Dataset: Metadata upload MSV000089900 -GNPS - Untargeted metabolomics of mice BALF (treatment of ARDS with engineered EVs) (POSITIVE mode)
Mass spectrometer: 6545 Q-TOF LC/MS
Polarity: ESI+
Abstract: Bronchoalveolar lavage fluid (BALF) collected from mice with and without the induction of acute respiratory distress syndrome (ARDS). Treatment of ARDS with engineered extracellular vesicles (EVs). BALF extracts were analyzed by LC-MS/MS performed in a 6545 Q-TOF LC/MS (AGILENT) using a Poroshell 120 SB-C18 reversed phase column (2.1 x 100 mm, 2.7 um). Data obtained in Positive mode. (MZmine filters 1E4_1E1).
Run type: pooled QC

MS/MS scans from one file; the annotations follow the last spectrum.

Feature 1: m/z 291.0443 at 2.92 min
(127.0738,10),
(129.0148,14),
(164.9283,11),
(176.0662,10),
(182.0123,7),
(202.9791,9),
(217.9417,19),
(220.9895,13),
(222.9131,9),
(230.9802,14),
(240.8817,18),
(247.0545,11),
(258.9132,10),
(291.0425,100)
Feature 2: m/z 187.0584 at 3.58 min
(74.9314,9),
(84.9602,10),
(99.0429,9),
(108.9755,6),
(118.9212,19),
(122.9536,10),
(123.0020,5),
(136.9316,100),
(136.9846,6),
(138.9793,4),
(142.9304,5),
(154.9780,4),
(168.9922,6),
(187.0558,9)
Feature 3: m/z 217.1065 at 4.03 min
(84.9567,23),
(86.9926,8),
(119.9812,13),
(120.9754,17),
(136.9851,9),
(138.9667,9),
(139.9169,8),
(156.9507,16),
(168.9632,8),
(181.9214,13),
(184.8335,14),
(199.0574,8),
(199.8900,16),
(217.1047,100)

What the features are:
1 (291.0443): Unknown.
2 (187.0584): Unknown.
3 (217.1065): Unknown.
